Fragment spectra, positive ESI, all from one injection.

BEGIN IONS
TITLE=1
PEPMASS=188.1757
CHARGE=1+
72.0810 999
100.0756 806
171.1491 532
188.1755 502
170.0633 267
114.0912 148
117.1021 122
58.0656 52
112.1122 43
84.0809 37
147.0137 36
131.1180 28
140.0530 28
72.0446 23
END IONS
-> Putatively N1-Acetylspermidine (C9H21N3O, [M+H]+): N(CCCNCCCCN)C(C)=O. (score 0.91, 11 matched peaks). Retention time: 18 s.

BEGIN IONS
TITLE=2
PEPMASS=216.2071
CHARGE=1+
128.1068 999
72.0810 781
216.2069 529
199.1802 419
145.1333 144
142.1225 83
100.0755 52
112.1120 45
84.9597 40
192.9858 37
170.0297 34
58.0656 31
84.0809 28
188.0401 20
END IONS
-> C11H26N3O+; most likely C11H25N3O as [M+H]+. No structure assigned. (p = 1.00). Retention time: 21 s.
Structure candidates for C11H25N3O [M+H]+, most likely first: CCCC(=O)NCCCNCCCCN (in silico) 11% | N-[3-(4-aminobutylamino)propyl]-2-methylpropanamide, CC(C)C(=O)NCCCNCCCCN (in silico) 4% | not listed 85%

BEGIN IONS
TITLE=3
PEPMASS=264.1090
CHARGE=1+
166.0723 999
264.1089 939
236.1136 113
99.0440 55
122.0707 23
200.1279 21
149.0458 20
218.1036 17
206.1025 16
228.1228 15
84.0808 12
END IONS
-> C11H14N5O3+; most likely C11H13N5O3 as [M+H]+. No structure assigned. (p = 0.87). Retention time: 24 s.

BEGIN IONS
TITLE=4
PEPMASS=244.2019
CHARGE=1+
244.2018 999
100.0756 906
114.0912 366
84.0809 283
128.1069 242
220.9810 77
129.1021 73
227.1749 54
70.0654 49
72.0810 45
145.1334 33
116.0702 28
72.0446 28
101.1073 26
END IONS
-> C12H26N3O2+; most likely C12H25N3O2 as [M+H]+. No structure assigned. Likely class: Carboxylic acids and derivatives. (p = 0.97). Retention time: 25 s.
Structure candidates for C12H25N3O2 [M+H]+, most likely first: CCC(=O)NCCCCNCCCNC(C)=O (in silico) 17% | CCC(=O)NCCCNCCCCNC(C)=O (in silico) 4% | not listed 79%

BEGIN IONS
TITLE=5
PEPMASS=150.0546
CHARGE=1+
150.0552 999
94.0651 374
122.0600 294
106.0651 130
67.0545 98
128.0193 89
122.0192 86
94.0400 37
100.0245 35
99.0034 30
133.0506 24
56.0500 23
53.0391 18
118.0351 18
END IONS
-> Composition C8H8NO2+; not identified further. (p = 1.00). Retention time: 26 s.
Structure candidates for C8H9NO3 [M+H-H2O]+, most likely first: Pyridoxal, Cc1ncc(CO)c(C=O)c1O 30% | not listed 70%

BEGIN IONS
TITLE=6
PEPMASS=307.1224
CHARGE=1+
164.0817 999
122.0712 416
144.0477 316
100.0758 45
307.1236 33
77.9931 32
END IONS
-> C14H19N4O2S+; most likely C14H19N4O2S as [M]+. No structure assigned. (p = 0.99). Retention time: 27 s.
Structure candidates for C14H19N4O2S [M]+, most likely first: CC(=O)Nc1nc(C)ncc1C[n+]1csc(CCO)c1C (in silico) 20% | CC(=O)OCCc1sc[n+](Cc2cnc(C)nc2N)c1C 9% | CC(=O)Nc1ccc(C[n+]2csc(CCO)c2C)c(N)n1 3% | not listed 68%

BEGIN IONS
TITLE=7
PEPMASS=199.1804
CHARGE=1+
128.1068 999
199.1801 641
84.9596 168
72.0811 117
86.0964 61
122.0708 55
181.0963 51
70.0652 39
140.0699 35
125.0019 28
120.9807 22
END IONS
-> Composition C11H23N2O+; not identified further. (p = 0.96). Retention time: 27 s.

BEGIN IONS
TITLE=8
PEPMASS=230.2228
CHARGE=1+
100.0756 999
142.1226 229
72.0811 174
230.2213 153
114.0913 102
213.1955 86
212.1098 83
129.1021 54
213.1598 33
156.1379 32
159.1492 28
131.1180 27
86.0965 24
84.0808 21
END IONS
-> C12H28N3O+; most likely C12H27N3O as [M+H]+. No structure assigned. Likely class: Carboximidic acids and derivatives. (p = 0.94). Retention time: 28 s.
Structure candidates for C12H27N3O [M+H]+, most likely first: CCCCC(=O)NCCCNCCCCN (in silico) 11% | CC(C)CC(=O)NCCCNCCCCN (in silico) 5% | not listed 84%

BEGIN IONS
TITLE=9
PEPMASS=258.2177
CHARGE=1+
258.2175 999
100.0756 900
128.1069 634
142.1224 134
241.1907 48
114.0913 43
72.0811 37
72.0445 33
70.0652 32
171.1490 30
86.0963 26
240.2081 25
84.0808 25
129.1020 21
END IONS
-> C13H28N3O2+; most likely C13H27N3O2 as [M+H]+. No structure assigned. (p = 0.87). Retention time: 28 s.
Structure candidates for C13H27N3O2 [M+H]+, most likely first: CCCC(=O)NCCCCNCCCNC(C)=O (in silico) 12% | CCCC(=O)NCCCNCCCCNC(C)=O (in silico) 7% | not listed 81%

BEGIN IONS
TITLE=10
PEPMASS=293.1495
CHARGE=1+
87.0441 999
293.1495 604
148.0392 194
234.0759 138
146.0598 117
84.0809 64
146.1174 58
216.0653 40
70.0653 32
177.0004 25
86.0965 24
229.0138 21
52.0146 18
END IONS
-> C15H21N2O4+; most likely C15H21N2O4 as [M]+. No structure assigned. (p = 0.88). Retention time: 28 s.
Structure candidates for C15H21N2O4 [M]+, most likely first: C[N+](C)(C)CCOC(=O)CC1(O)C(=O)Nc2ccccc21 (in silico) 23% | not listed 77%

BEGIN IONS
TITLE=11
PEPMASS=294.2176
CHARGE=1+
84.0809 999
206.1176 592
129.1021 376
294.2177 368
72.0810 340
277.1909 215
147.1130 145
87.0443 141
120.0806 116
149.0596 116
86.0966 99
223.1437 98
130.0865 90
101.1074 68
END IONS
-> Composition C16H28N3O2+; not identified further. (p = 0.99). Retention time: 29 s.

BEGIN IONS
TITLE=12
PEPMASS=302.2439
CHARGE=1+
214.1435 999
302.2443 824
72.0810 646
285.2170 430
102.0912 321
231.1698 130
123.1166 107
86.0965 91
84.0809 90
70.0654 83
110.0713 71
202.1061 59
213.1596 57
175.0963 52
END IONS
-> C15H32N3O3+; most likely C15H31N3O3 as [M+H]+. No structure assigned. (p = 0.94). Retention time: 30 s.
Structure candidates for C15H31N3O3 [M+H]+, most likely first: NCCCCNCCCNC(=O)CCCCCCC(=O)O (in silico) 17% | NCCCNCCCCNC(=O)CCCCCCC(=O)O (in silico) 3% | not listed 80%

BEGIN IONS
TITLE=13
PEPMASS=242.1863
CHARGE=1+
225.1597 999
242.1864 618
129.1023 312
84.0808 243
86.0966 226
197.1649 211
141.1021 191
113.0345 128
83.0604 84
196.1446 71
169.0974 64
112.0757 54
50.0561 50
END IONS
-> C12H24N3O2+; most likely C12H23N3O2 as [M+H]+. No structure assigned. (p = 0.72). Retention time: 32 s.
Structure candidates for C12H23N3O2 [M+H]+, most likely first: 3-(4-aminobutyl)-6-(2-methylpropyl)piperazine-2,5-dione, CC(C)CC1NC(=O)C(CCCCN)NC1=O 40% | 3-(4-aminobutyl)-6-[(2S)-butan-2-yl]piperazine-2,5-dione, CCC(C)C1NC(=O)C(CCCCN)NC1=O (in silico) 10% | not listed 50%

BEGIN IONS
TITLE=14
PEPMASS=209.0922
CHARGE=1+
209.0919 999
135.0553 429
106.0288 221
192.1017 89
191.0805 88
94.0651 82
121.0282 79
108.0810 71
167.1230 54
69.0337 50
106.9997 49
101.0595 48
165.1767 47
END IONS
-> C10H13N2O3+; most likely C10H12N2O3 as [M+H]+. No structure assigned. (p = 0.76). Retention time: 33 s.

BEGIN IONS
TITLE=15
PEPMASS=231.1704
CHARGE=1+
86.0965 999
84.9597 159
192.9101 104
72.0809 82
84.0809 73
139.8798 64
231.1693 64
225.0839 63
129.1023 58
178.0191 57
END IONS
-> C11H23N2O3+; most likely C11H22N2O3 as [M+H]+. No structure assigned. Likely class: Carboxylic acids and derivatives. (p = 0.97). Retention time: 37 s.

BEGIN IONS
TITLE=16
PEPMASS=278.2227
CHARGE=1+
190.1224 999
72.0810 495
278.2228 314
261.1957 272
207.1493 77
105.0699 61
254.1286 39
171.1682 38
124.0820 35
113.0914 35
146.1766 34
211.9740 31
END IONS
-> C16H28N3O+; most likely C16H27N3O as [M+H]+. No structure assigned. (p = 0.90). Retention time: 38 s.
Structure candidates for C16H27N3O [M+H]+, most likely first: NCCCCNCCCNC(=O)CCc1ccccc1 (in silico) 14% | CCc1ccc(C(=O)NCCCNCCCCN)cc1 (in silico) 5% | NCCCNCCCCNC(=O)CCc1ccccc1 (in silico) 3% | not listed 78%

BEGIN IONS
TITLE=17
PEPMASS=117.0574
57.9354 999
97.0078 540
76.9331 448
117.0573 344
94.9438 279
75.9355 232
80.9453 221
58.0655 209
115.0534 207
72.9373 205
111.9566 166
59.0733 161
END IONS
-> No annotation. Retention time: 52 s.

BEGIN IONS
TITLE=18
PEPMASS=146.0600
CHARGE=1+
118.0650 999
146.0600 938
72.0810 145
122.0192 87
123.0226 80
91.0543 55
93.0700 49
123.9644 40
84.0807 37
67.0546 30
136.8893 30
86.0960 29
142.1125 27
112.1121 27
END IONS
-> Composition C9H8NO+; not identified further. (p = 1.00). Retention time: 56 s.

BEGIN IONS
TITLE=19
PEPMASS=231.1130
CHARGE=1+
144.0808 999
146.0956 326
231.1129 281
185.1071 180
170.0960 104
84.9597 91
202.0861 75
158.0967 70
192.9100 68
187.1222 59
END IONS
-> C13H15N2O2+; most likely C13H14N2O2 as [M+H]+. No structure assigned. (p = 0.96). Retention time: 103 s.

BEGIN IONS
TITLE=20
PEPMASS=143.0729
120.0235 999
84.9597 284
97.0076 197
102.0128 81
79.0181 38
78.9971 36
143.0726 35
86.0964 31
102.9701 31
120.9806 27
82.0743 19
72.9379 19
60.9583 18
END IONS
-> No confident match or formula. Retention time: 115 s.

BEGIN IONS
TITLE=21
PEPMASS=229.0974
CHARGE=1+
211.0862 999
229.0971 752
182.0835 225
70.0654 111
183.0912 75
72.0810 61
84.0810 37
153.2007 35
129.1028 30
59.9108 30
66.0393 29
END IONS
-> C13H13N2O2+; most likely C13H12N2O2 as [M+H]+. No structure assigned. (p = 0.90). Retention time: 133 s.
Structure candidates for C13H12N2O2 [M+H]+, most likely first: 2-(2-aminoanilino)benzoic acid, Nc1ccccc1Nc1ccccc1C(=O)O 18% | 1-(9H-pyrido[3,4-b]indol-1-yl)ethane-1,2-diol, OCC(O)c1nccc2c1[nH]c1ccccc12 9% | 9-amino-1,2-dihydroacridine-1,2-diol, Nc1c2c(nc3ccccc13)C=CC(O)C2O 9% | not listed 64%

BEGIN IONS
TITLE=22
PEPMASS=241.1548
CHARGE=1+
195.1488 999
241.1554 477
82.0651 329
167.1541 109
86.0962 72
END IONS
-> C12H21N2O3+; most likely C12H20N2O3 as [M+H]+. No structure assigned. Likely class: Carboxylic acids and derivatives. (p = 0.94). Retention time: 138 s.
Structure candidates for C12H20N2O3 [M+H]+, most likely first: CCC(C)C(NC(=O)C1=NCCCC1)C(=O)O (in silico) 13% | CC(C)CC(NC(=O)C1=NCCCC1)C(=O)O (in silico) 5% | CCC(C)C(NC(=O)C(C)=C1CNC1)C(=O)O 3% | not listed 79%

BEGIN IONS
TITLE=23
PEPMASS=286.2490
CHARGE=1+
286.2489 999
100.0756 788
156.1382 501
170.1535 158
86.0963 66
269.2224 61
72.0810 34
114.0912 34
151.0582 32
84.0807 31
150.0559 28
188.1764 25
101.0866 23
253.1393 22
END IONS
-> C15H32N3O2+; most likely C15H31N3O2 as [M+H]+. No structure assigned. (p = 0.90). Retention time: 146 s.
Structure candidates for C15H31N3O2 [M+H]+, most likely first: CCCCCC(=O)NCCCCNCCCNC(C)=O (in silico) 9% | CC(=O)NCCCCNCCCNC(=O)C(C)C(C)C (in silico) 4% | CCCCCC(=O)NCCCNCCCCNC(C)=O (in silico) 4% | CC(=O)NCCCNCCCCNC(=O)C(C)C(C)C (in silico) 3% | not listed 80%

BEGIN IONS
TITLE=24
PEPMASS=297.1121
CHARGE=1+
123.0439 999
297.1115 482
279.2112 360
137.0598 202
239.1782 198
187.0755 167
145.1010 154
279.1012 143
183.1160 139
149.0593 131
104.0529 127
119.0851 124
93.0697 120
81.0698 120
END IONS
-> Composition C18H17O4+; not identified further. (p = 0.98). Retention time: 147 s.
Structure candidates for C18H16O4 [M+H]+, most likely first: 5,6,11,12-tetrahydrotetracene-1,4,7,10-tetrol, Oc1ccc(O)c2c1CC1=C(C2)Cc2c(O)ccc(O)c2C1 6% | 5,6,6a,7-tetrahydrobenzo[a]anthracene-3,4,9,10-tetrol, Oc1cc2c(cc1O)CC1CCc3c(ccc(O)c3O)C1=C2 6% | not listed 88%

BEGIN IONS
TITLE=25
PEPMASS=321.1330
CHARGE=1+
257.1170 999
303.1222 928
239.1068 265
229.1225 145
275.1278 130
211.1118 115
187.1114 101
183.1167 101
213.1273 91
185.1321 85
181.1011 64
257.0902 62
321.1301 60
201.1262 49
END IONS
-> C17H21O6+; most likely C17H20O6 as [M+H]+. No structure assigned. (p = 0.96). Retention time: 152 s.
Structure candidates for C17H20O6 [M+H]+, most likely first: CC12C(=O)OC3CC4=C(O)C(=O)CCC4C4(CCC1(O)OC4)C32 7% | CCC1OC(=O)C2=C1CC1OC(=O)C3(C)C(O)C4OC4C2(C)C13 4% | not listed 89%

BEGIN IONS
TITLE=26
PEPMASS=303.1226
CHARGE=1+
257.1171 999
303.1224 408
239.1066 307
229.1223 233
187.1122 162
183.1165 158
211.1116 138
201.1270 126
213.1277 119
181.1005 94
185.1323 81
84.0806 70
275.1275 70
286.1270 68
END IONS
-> Composition C17H19O5+; not identified further. (p = 1.00). Retention time: 153 s.

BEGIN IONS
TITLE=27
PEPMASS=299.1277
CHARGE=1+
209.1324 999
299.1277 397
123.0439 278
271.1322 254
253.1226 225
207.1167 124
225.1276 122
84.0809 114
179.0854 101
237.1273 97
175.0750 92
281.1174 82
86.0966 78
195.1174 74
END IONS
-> Formula only (level 4): C18H18O4, [M+H]+. Retention time: 154 s.

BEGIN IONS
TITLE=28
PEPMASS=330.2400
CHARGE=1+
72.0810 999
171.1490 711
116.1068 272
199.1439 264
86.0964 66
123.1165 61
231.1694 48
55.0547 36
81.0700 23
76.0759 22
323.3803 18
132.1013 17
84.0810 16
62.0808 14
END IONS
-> Composition C19H33NNaO2+; not identified further. Another ion of the same compound would help confirm this. (p = 0.98). Retention time: 154 s.

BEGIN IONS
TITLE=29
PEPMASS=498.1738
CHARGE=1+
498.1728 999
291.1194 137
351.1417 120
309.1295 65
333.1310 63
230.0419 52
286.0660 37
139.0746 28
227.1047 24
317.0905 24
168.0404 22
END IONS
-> Unassigned. Retention time: 172 s.

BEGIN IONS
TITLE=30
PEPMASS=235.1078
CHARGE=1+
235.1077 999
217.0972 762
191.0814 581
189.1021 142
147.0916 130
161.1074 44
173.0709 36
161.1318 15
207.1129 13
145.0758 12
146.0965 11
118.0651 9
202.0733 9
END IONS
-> Composition C12H15N2O3+; not identified further. (p = 1.00). Retention time: 175 s.

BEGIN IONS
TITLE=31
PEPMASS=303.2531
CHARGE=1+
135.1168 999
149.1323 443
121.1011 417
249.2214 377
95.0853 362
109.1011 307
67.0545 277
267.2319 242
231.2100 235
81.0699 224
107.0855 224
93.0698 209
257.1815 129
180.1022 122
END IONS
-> Composition C17H35O4+; not identified further. (p = 0.99). Retention time: 175 s.

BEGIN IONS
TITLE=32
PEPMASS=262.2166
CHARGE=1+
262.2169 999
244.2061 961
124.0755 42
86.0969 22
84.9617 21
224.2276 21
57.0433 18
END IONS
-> Composition C17H28NO+; not identified further. (p = 0.93). Retention time: 175 s.

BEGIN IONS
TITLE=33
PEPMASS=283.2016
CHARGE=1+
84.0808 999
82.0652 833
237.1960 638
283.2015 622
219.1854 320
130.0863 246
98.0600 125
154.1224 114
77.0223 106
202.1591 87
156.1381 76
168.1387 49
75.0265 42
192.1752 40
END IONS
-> Composition C15H27N2O3+; not identified further. Likely class: Carboxylic acids and derivatives. (p = 0.96). Retention time: 179 s.

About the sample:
Source given for the study: environmental samples
Instrument: Q Exactive
Sample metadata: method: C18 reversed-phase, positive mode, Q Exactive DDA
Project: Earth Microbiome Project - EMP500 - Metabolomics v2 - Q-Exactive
